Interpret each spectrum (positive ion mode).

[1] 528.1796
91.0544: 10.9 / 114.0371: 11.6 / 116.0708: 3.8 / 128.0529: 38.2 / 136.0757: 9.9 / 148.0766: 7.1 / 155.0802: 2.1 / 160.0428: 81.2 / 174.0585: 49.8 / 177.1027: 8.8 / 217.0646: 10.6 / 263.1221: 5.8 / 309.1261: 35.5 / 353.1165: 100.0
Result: C26H30N3O7S+; most likely C26H29N3O7S as [M+H]+. No structure assigned. Likely class: Peptidomimetics. It comes off at 427 s.
Possible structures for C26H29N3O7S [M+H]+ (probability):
CC1(C)SC(C(NC(=O)Cc2ccccc2)C(=O)O)N(C(=O)CNC(=O)Cc2ccccc2)C1C(=O)O 0.19
none of these 0.81
Assigned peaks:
91.0544 C7H7+
114.0371 C5H8NS+
128.0529 C6H10NS+
136.0757 C8H10NO+
148.0766 C9H10NO+
160.0428 C6H10NO2S+
174.0585 C7H12NO2S+
177.1027 C10H13N2O+
263.1221 C14H19N2OS+
309.1261 C15H21N2O3S+

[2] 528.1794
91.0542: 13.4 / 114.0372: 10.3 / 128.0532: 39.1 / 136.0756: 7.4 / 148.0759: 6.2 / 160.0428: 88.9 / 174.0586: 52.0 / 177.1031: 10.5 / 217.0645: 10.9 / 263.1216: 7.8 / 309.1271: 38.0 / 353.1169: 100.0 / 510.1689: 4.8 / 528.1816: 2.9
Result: C26H30N3O7S+; most likely C26H29N3O7S as [M+H]+. No structure assigned. It comes off at 428 s.
Possible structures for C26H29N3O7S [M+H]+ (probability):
CC1(C)SC(C(NC(=O)Cc2ccccc2)C(=O)O)N(C(=O)CNC(=O)Cc2ccccc2)C1C(=O)O 0.19
none of these 0.81
Assigned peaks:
91.0542 C7H7+
114.0372 C5H8NS+
128.0532 C6H10NS+
136.0756 C8H10NO+
148.0759 C9H10NO+
160.0428 C6H10NO2S+
174.0586 C7H12NO2S+
177.1031 C10H13N2O+
263.1216 C14H19N2OS+
510.1689 C26H28N3O6S+ (H2O lost)
528.1816 C26H30N3O7S+ precursor

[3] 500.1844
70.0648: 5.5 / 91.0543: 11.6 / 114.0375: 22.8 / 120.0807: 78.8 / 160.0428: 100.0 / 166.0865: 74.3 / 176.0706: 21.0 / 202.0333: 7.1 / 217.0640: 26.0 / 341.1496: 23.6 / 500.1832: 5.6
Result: C25H30N3O6S+; most likely C25H29N3O6S as [M+H]+. No structure assigned. Likely class: Carboxylic acids and derivatives. It comes off at 431 s.
Possible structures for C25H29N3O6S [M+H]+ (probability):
CC1(C)SC(C(NC(=O)Cc2ccccc2)C(=O)NC(Cc2ccccc2)C(=O)O)NC1C(=O)O (in silico) 0.23
none of these 0.77
Assigned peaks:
70.0648 C4H8N+
91.0543 C7H7+
114.0375 C5H8NS+
120.0807 C8H10N+
160.0428 C6H10NO2S+
166.0865 C9H12NO2+
176.0706 C10H10NO2+
341.1496 C19H21N2O4+
500.1832 C25H30N3O6S+ precursor

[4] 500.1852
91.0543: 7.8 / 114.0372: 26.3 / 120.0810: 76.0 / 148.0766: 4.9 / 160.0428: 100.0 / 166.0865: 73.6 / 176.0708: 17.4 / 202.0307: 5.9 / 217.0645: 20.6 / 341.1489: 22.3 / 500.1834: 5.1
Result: C25H30N3O6S+; most likely C25H29N3O6S as [M+H]+. No structure assigned. Likely class: Carboxylic acids and derivatives. It comes off at 434 s.
Possible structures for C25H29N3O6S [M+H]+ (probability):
CC1(C)SC(C(NC(=O)Cc2ccccc2)C(=O)NC(Cc2ccccc2)C(=O)O)NC1C(=O)O (in silico) 0.23
none of these 0.77
Assigned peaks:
91.0543 C7H7+
114.0372 C5H8NS+
120.0810 C8H10N+
148.0766 C9H10NO+
160.0428 C6H10NO2S+
166.0865 C9H12NO2+
176.0708 C10H10NO2+
341.1489 C19H21N2O4+
500.1834 C25H30N3O6S+ precursor

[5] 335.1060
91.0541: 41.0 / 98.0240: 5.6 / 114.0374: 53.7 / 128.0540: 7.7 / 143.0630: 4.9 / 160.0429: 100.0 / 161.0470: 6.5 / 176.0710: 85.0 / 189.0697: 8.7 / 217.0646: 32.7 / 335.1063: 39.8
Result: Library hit: Penicillin G; C16H18N2O4S; [M+H]+; CC1(C)SC2C(NC(=O)Cc3ccccc3)C(=O)N2C1C(=O)O. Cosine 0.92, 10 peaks. It comes off at 435 s.
Assigned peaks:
91.0541 C7H7+ benzyl/tropylium
98.0240 C4H4NO2+
114.0374 C5H8NS+
143.0630 C6H11N2S+
160.0429 C6H10NO2S+
176.0710 C10H10NO2+
217.0646 C8H13N2O3S+ (*NC1C(=O)N2C1SC(C)(C)C2C(=O)O)
335.1063 C16H19N2O4S+ precursor

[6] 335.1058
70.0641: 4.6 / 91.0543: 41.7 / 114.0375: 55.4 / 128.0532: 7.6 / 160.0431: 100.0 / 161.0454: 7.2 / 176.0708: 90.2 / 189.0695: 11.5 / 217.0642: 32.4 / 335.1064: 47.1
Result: [M+H]+ of Penicillin G (C16H18N2O4S); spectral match. CC1(C)SC2C(NC(=O)Cc3ccccc3)C(=O)N2C1C(=O)O. Compound class: Carboxylic acids and derivatives. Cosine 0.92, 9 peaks. It comes off at 436 s.
Assigned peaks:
91.0543 C7H7+ benzyl/tropylium
114.0375 C5H8NS+
128.0532 C6H10NS+
160.0431 C6H10NO2S+
176.0708 C10H10NO2+
217.0642 C8H13N2O3S+ (*NC1C(=O)N2C1SC(C)(C)C2C(=O)O)
335.1064 C16H19N2O4S+ precursor

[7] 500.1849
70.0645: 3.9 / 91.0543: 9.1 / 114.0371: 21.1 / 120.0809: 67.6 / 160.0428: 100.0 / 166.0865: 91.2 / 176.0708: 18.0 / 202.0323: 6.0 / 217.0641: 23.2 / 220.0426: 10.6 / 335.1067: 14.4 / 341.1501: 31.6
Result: C25H30N3O6S+; most likely C25H29N3O6S as [M+H]+. No structure assigned. Likely class: Carboxylic acids and derivatives. It comes off at 449 s.
Possible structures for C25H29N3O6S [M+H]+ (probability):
CC1(C)SC(C(NC(=O)Cc2ccccc2)C(=O)NC(Cc2ccccc2)C(=O)O)NC1C(=O)O (in silico) 0.23
none of these 0.77
Assigned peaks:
91.0543 C7H7+
114.0371 C5H8NS+
120.0809 C8H10N+
160.0428 C6H10NO2S+
166.0865 C9H12NO2+
176.0708 C10H10NO2+
202.0323 C11H8NOS+
220.0426 C11H10NO2S+
341.1501 C19H21N2O4+

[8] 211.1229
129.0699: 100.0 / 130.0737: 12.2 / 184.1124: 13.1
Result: Ion formula probably C14H15N2+. It comes off at 453 s.
Possible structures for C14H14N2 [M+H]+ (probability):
CC(C#N)C1CCC(C#N)c2ccccc21 0.36
none of these 0.64
Assigned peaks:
129.0699 C10H9+ (C4H6N2 lost)
184.1124 C13H14N+ (HCN lost)

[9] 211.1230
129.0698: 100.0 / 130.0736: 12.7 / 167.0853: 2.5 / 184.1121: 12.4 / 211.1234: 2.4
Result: Ion formula probably C14H15N2+. It comes off at 454 s.
Possible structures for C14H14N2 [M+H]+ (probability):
CC(C#N)C1CCC(C#N)c2ccccc21 0.36
none of these 0.64
Assigned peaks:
129.0698 C10H9+ (C4H6N2 lost)
184.1121 C13H14N+ (HCN lost)
211.1234 C14H15N2+ precursor

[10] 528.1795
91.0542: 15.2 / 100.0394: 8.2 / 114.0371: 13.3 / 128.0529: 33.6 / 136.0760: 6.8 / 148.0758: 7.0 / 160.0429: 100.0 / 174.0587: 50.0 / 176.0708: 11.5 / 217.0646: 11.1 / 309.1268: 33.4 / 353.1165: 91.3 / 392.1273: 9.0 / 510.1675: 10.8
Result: C26H30N3O7S+; most likely C26H29N3O7S as [M+H]+. No structure assigned. Likely class: Peptidomimetics. It comes off at 457 s.
Possible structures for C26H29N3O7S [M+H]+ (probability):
CC1(C)SC(C(NC(=O)Cc2ccccc2)C(=O)O)N(C(=O)CNC(=O)Cc2ccccc2)C1C(=O)O 0.19
none of these 0.81
Assigned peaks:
91.0542 C7H7+
100.0394 C4H6NO2+
114.0371 C5H8NS+
128.0529 C6H10NS+
136.0760 C8H10NO+
148.0758 C9H10NO+
160.0429 C6H10NO2S+
174.0587 C7H12NO2S+
176.0708 C10H10NO2+
392.1273 C18H22N3O5S+

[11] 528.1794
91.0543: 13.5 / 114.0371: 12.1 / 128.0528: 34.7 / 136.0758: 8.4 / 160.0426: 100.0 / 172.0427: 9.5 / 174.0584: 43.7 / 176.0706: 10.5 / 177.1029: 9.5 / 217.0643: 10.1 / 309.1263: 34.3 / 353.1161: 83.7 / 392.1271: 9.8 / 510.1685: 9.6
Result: C26H30N3O7S+; most likely C26H29N3O7S as [M+H]+. No structure assigned. It comes off at 460 s.
Possible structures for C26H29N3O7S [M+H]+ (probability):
CC1(C)SC(C(NC(=O)Cc2ccccc2)C(=O)O)N(C(=O)CNC(=O)Cc2ccccc2)C1C(=O)O 0.19
none of these 0.81
Assigned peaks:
91.0543 C7H7+
114.0371 C5H8NS+
128.0528 C6H10NS+
136.0758 C8H10NO+
160.0426 C6H10NO2S+
172.0427 C7H10NO2S+
174.0584 C7H12NO2S+
176.0706 C10H10NO2+
177.1029 C10H13N2O+
309.1263 C15H21N2O3S+
353.1161 C16H21N2O5S+
392.1271 C18H22N3O5S+
510.1685 C26H28N3O6S+ (H2O lost)

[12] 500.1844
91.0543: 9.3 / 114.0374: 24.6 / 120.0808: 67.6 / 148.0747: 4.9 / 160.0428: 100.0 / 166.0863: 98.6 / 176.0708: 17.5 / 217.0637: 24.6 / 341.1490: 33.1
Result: C25H30N3O6S+; most likely C25H29N3O6S as [M+H]+. No structure assigned. It comes off at 461 s.
Possible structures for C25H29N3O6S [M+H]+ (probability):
CC1(C)SC(C(NC(=O)Cc2ccccc2)C(=O)NC(Cc2ccccc2)C(=O)O)NC1C(=O)O (in silico) 0.23
none of these 0.77
Assigned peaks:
91.0543 C7H7+
114.0374 C5H8NS+
120.0808 C8H10N+
160.0428 C6H10NO2S+
166.0863 C9H12NO2+
176.0708 C10H10NO2+
341.1490 C19H21N2O4+

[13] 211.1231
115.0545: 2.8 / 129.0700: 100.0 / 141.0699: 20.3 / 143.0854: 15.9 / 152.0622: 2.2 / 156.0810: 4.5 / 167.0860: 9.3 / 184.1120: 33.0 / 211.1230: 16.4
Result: C14H15N2+; most likely C14H14N2 as [M+H]+. No structure assigned. It comes off at 467 s.
Possible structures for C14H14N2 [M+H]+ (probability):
CC(C#N)C1CCC(C#N)c2ccccc21 0.41
spiro[indene-1,4'-piperidine]-2'-carbonitrile, N#CC1CC2(C=Cc3ccccc32)CCN1 0.07
N#CCCC1CCC(C#N)c2ccccc21 0.06
none of these 0.46
Assigned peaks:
129.0700 C10H9+ (C4H6N2 lost)
141.0699 C11H9+ (C3H6N2 lost)
143.0854 C11H11+ (C3H4N2 lost)
156.0810 C11H10N+ (C3H5N lost)
167.0860 C13H11+ (CH4N2 lost)
184.1120 C13H14N+ (HCN lost)
211.1230 C14H15N2+ precursor

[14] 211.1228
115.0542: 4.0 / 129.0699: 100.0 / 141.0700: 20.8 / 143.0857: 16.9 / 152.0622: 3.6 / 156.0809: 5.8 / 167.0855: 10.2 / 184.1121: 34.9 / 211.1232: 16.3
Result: C14H15N2+; most likely C14H14N2 as [M+H]+. No structure assigned. It comes off at 468 s.
Possible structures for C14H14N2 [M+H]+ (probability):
CC(C#N)C1CCC(C#N)c2ccccc21 0.41
spiro[indene-1,4'-piperidine]-2'-carbonitrile, N#CC1CC2(C=Cc3ccccc32)CCN1 0.07
N#CCCC1CCC(C#N)c2ccccc21 0.06
none of these 0.46
Assigned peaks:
115.0542 C9H7+ (C5H8N2 lost)
129.0699 C10H9+ (C4H6N2 lost)
141.0700 C11H9+ (C3H6N2 lost)
143.0857 C11H11+ (C3H4N2 lost)
156.0809 C11H10N+ (C3H5N lost)
167.0855 C13H11+ (CH4N2 lost)
184.1121 C13H14N+ (HCN lost)
211.1232 C14H15N2+ precursor

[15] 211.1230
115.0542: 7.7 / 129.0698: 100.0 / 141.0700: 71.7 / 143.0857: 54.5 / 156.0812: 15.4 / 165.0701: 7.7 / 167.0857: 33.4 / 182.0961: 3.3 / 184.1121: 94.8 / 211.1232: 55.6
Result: C14H15N2+; most likely C14H14N2 as [M+H]+. No structure assigned. It comes off at 482 s.
Possible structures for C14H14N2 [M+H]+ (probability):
CC(C#N)C1CCC(C#N)c2ccccc21 0.41
spiro[indene-1,4'-piperidine]-2'-carbonitrile, N#CC1CC2(C=Cc3ccccc32)CCN1 0.07
N#CCCC1CCC(C#N)c2ccccc21 0.06
none of these 0.46
Assigned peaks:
115.0542 C9H7+ (C5H8N2 lost)
129.0698 C10H9+ (C4H6N2 lost)
141.0700 C11H9+ (C3H6N2 lost)
143.0857 C11H11+ (C3H4N2 lost)
156.0812 C11H10N+ (C3H5N lost)
165.0701 C13H9+ (CH6N2 lost)
167.0857 C13H11+ (CH4N2 lost)
184.1121 C13H14N+ (HCN lost)
211.1232 C14H15N2+ precursor

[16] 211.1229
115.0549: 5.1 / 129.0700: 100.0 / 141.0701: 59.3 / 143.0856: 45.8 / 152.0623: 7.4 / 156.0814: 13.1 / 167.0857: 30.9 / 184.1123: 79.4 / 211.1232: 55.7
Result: C14H15N2+; most likely C14H14N2 as [M+H]+. No structure assigned. It comes off at 485 s.
Possible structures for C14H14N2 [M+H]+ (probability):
CC(C#N)C1CCC(C#N)c2ccccc21 0.41
spiro[indene-1,4'-piperidine]-2'-carbonitrile, N#CC1CC2(C=Cc3ccccc32)CCN1 0.07
N#CCCC1CCC(C#N)c2ccccc21 0.06
none of these 0.46
Assigned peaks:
115.0549 C9H7+ (C5H8N2 lost)
129.0700 C10H9+ (C4H6N2 lost)
141.0701 C11H9+ (C3H6N2 lost)
143.0856 C11H11+ (C3H4N2 lost)
156.0814 C11H10N+ (C3H5N lost)
167.0857 C13H11+ (CH4N2 lost)
184.1123 C13H14N+ (HCN lost)
211.1232 C14H15N2+ precursor

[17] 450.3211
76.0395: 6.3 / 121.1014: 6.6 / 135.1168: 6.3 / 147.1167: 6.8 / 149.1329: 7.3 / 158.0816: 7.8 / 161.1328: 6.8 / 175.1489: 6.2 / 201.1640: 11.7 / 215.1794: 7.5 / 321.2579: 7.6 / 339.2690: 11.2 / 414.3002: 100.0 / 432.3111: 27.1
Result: C26H43NO5, [M+H]+: Glycoursodeoxycholic acid or an isomer (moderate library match). CC(CCC(=O)NCC(=O)O)C1CCC2C3C(O)CC4CC(O)CCC4(C)C3CCC12C The isomer glycodeoxycholic acid (CC(CCC(=O)NCC(=O)O)C1CCC2C3CCC4CC(O)CCC4(C)C3CC(O)C12C) fits about as well. Belongs to Steroids and steroid derivatives. It comes off at 554 s.
Assigned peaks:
76.0395 C2H6NO2+
121.1014 C9H13+
135.1168 C10H15+
147.1167 C11H15+
149.1329 C11H17+
158.0816 C7H12NO3+
161.1328 C12H17+
175.1489 C13H19+
201.1640 C15H21+
215.1794 C16H23+
321.2579 C24H33+
339.2690 C24H35O+
414.3002 C26H40NO3+ (2 H2O lost)
432.3111 C26H42NO4+ (H2O lost)

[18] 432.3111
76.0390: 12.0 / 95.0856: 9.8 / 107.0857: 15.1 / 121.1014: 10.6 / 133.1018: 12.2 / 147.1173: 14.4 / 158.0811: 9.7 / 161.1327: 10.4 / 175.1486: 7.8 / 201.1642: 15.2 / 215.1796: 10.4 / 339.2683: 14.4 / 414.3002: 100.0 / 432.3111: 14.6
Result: The ion is C26H42NO4+. Likely class: Steroids and steroid derivatives. Possibly formed in the source. It comes off at 555 s.
Assigned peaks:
76.0390 C2H6NO2+
95.0856 C7H11+
107.0857 C8H11+
121.1014 C9H13+
133.1018 C10H13+
147.1173 C11H15+
158.0811 C7H12NO3+
161.1327 C12H17+
175.1486 C13H19+
201.1642 C15H21+
215.1796 C16H23+
339.2683 C24H35O+ (C2H7NO3 lost)
414.3002 C26H40NO3+ (H2O lost)
432.3111 C26H42NO4+ precursor

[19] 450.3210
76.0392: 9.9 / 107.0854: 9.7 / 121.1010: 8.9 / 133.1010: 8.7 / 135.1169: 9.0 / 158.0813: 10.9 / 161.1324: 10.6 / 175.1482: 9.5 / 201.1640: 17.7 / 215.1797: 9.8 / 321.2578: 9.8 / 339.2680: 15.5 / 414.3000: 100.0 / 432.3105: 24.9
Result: Level 2: Glycoursodeoxycholic acid | C26H43NO5 | [M+H]+ | CC(CCC(=O)NCC(=O)O)C1CCC2C3C(O)CC4CC(O)CCC4(C)C3CCC12C The spectrum does not separate it from glycodeoxycholic acid (CC(CCC(=O)NCC(=O)O)C1CCC2C3CCC4CC(O)CCC4(C)C3CC(O)C12C). It comes off at 556 s.
Assigned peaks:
76.0392 C2H6NO2+
107.0854 C8H11+
121.1010 C9H13+
133.1010 C10H13+
135.1169 C10H15+
158.0813 C7H12NO3+
161.1324 C12H17+
175.1482 C13H19+
201.1640 C15H21+
215.1797 C16H23+
321.2578 C24H33+
339.2680 C24H35O+
414.3000 C26H40NO3+ (2 H2O lost)
432.3105 C26H42NO4+ (H2O lost)

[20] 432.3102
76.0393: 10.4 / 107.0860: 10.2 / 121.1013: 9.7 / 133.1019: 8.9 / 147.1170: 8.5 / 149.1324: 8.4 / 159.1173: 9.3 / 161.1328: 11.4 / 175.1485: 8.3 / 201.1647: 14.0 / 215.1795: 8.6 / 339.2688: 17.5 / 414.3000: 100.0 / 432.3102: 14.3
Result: The ion is C26H42NO4+. Possibly formed in the source. It comes off at 556 s.
Assigned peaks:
76.0393 C2H6NO2+
107.0860 C8H11+
121.1013 C9H13+
133.1019 C10H13+
147.1170 C11H15+
149.1324 C11H17+
159.1173 C12H15+
161.1328 C12H17+
175.1485 C13H19+
201.1647 C15H21+
215.1795 C16H23+
339.2688 C24H35O+ (C2H7NO3 lost)
414.3000 C26H40NO3+ (H2O lost)
432.3102 C26H42NO4+ precursor

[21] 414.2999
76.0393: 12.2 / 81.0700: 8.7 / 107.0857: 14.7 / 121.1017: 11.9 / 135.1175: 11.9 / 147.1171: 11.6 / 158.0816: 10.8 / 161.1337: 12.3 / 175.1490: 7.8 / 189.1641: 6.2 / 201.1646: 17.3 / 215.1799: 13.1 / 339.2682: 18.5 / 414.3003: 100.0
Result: The ion is C26H40NO3+. Likely class: Steroids and steroid derivatives. Possibly formed in the source. It comes off at 556 s.
Assigned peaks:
76.0393 C2H6NO2+
81.0700 C6H9+
107.0857 C8H11+
121.1017 C9H13+
135.1175 C10H15+
147.1171 C11H15+
158.0816 C7H12NO3+
175.1490 C13H19+
189.1641 C14H21+
201.1646 C15H21+
215.1799 C16H23+
339.2682 C24H35O+ (C2H5NO2 lost)
414.3003 C26H40NO3+ precursor

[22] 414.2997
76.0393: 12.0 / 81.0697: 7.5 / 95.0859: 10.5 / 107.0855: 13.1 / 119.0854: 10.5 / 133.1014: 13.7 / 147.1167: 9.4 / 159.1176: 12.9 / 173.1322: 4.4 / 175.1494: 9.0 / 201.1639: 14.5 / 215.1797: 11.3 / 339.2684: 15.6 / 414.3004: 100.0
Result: The ion is C26H40NO3+. Likely class: Steroids and steroid derivatives. Possibly formed in the source. It comes off at 557 s.
Assigned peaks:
76.0393 C2H6NO2+
81.0697 C6H9+
95.0859 C7H11+
107.0855 C8H11+
119.0854 C9H11+
133.1014 C10H13+
147.1167 C11H15+
159.1176 C12H15+
173.1322 C13H17+
201.1639 C15H21+
215.1797 C16H23+
339.2684 C24H35O+ (C2H5NO2 lost)
414.3004 C26H40NO3+ precursor

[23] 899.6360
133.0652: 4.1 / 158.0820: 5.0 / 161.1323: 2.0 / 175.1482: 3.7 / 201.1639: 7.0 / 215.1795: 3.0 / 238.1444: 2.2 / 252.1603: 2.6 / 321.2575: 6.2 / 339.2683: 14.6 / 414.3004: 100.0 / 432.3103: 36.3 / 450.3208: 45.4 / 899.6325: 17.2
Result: The ion is C52H87N2O10+. It comes off at 559 s.
Assigned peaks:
133.0652 C9H9O+
158.0820 C7H12NO3+
201.1639 C15H21+
321.2575 C24H33+
339.2683 C24H35O+
414.3004 C26H40NO3+
432.3103 C26H42NO4+
450.3208 C26H44NO5+
899.6325 C52H87N2O10+ precursor

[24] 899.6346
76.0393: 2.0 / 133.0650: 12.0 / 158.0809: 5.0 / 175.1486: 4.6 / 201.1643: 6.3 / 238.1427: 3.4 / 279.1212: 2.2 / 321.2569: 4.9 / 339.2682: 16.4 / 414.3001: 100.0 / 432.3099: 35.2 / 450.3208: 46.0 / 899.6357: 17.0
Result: The ion is C52H87N2O10+. Likely class: Steroids and steroid derivatives. It comes off at 561 s.
Assigned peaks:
133.0650 C9H9O+
158.0809 C7H12NO3+
175.1486 C13H19+
201.1643 C15H21+
339.2682 C24H35O+
414.3001 C26H40NO3+
432.3099 C26H42NO4+
450.3208 C26H44NO5+
899.6357 C52H87N2O10+ precursor

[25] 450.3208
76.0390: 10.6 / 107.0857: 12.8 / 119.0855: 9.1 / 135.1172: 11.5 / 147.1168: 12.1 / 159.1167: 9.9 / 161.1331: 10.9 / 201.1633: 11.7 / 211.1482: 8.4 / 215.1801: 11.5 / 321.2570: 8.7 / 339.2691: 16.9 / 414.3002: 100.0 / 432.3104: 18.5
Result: Level 3: C26H43NO5 | [M+H]+ | Glycoursodeoxycholic acid or isomer | CC(CCC(=O)NCC(=O)O)C1CCC2C3C(O)CC4CC(O)CCC4(C)C3CCC12C The isomer glycodeoxycholic acid (CC(CCC(=O)NCC(=O)O)C1CCC2C3CCC4CC(O)CCC4(C)C3CC(O)C12C) fits about as well. Compound class: Lipids and lipid-like molecules / Steroids and steroid derivatives. It comes off at 569 s.
Assigned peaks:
76.0390 C2H6NO2+
107.0857 C8H11+
119.0855 C9H11+
135.1172 C10H15+
147.1168 C11H15+
159.1167 C12H15+
161.1331 C12H17+
201.1633 C15H21+
211.1482 C16H19+
215.1801 C16H23+
321.2570 C24H33+
339.2691 C24H35O+
414.3002 C26H40NO3+ (2 H2O lost)
432.3104 C26H42NO4+ (H2O lost)

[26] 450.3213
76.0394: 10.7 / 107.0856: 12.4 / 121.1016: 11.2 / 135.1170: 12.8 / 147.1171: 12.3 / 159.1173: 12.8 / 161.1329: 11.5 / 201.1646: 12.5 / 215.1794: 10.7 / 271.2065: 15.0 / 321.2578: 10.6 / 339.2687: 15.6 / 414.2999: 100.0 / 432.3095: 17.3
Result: C26H43NO5, [M+H]+: Glycoursodeoxycholic acid or an isomer (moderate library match). CC(CCC(=O)NCC(=O)O)C1CCC2C3C(O)CC4CC(O)CCC4(C)C3CCC12C The spectrum does not separate it from glycodeoxycholic acid (CC(CCC(=O)NCC(=O)O)C1CCC2C3CCC4CC(O)CCC4(C)C3CC(O)C12C). Class: Steroids and steroid derivatives. It comes off at 572 s.
Assigned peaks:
76.0394 C2H6NO2+
107.0856 C8H11+
121.1016 C9H13+
135.1170 C10H15+
147.1171 C11H15+
159.1173 C12H15+
161.1329 C12H17+
201.1646 C15H21+
215.1794 C16H23+
321.2578 C24H33+
339.2687 C24H35O+
414.2999 C26H40NO3+ (2 H2O lost)

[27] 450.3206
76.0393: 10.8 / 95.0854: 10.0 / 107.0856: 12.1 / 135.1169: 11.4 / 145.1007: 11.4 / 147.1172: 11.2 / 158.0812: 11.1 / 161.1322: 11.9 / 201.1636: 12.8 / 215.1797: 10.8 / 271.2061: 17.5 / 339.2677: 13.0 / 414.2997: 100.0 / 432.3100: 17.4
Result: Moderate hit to Glycoursodeoxycholic acid, C1(C(C)CCC(=O)NCC(=O)O)CCC2C3C(O)CC4CC(O)CCC4(C)C3CCC12C; C26H43NO5 as [M+H]+. The formula is firmer than the structure. Ambiguous: glycodeoxycholic acid (CC(CCC(=O)NCC(=O)O)C1CCC2C3CCC4CC(O)CCC4(C)C3CC(O)C12C) fits too. (Lipids and lipid-like molecules / Steroids and steroid derivatives). It comes off at 573 s.
Assigned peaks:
76.0393 C2H6NO2+
95.0854 C7H11+
107.0856 C8H11+
135.1169 C10H15+
145.1007 C11H13+
147.1172 C11H15+
158.0812 C7H12NO3+
161.1322 C12H17+
201.1636 C15H21+
215.1797 C16H23+
339.2677 C24H35O+
414.2997 C26H40NO3+ (2 H2O lost)
432.3100 C26H42NO4+ (H2O lost)

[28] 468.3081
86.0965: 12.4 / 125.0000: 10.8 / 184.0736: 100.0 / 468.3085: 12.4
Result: The ion is C22H47NO7P+. Likely class: Glycerophospholipids. It comes off at 617 s.
Assigned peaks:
86.0965 C5H12N+
125.0000 C2H6O4P+
184.0736 C5H15NO4P+
468.3085 C22H47NO7P+ precursor

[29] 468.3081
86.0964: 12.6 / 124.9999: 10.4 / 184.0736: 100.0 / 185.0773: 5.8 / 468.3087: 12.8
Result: The ion is C22H47NO7P+. Likely class: Glycerophospholipids. It comes off at 618 s.
Assigned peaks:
86.0964 C5H12N+
124.9999 C2H6O4P+
184.0736 C5H15NO4P+
468.3087 C22H47NO7P+ precursor

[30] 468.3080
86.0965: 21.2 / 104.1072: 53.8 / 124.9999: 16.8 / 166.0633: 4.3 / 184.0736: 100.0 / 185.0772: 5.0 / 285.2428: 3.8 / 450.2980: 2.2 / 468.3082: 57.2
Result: Level 3: LPC 14:0 | C22H46NO7P | [M+H]+. It comes off at 629 s.
Assigned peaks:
86.0965 C5H12N+
104.1072 C5H14NO+
124.9999 C2H6O4P+
166.0633 C5H13NO3P+
184.0736 C5H15NO4P+
468.3082 C22H47NO7P+ precursor

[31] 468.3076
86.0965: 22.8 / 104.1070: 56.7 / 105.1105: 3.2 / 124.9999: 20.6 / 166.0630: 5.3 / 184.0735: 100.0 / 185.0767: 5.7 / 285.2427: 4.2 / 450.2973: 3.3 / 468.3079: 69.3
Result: Lipid: LPC 14:0 (C22H46NO7P, [M+H]+). It comes off at 632 s.
Assigned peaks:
86.0965 C5H12N+
104.1070 C5H14NO+
124.9999 C2H6O4P+
166.0630 C5H13NO3P+
184.0735 C5H15NO4P+
285.2427 C17H33O3+
468.3079 C22H47NO7P+ precursor

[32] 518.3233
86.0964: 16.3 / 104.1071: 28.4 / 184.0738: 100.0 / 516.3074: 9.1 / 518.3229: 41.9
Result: LPC 18:3, C26H48NO7P, [M+H]+; lysophosphatidylcholine by its class-specific fragments. It comes off at 642 s.
Assigned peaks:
86.0964 C5H12N+
104.1071 C5H14NO+
184.0738 C5H15NO4P+
518.3229 C26H49NO7P+ precursor

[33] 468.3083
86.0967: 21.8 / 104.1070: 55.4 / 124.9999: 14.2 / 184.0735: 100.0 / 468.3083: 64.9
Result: Fragments are those of a lysophosphatidylcholine. Mass fits LPC 14:0, C22H46NO7P, as [M+H]+. It comes off at 643 s.
Assigned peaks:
86.0967 C5H12N+
104.1070 C5H14NO+
124.9999 C2H6O4P+
184.0735 C5H15NO4P+
468.3083 C22H47NO7P+ precursor

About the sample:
Species: Mus musculus
Instrument: impact II
Preparation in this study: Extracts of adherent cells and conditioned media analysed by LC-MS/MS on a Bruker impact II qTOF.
Time: 3 h post exposure
Strain: LA-4
Material: conditioned medium
Treatment: unexposed control
Study: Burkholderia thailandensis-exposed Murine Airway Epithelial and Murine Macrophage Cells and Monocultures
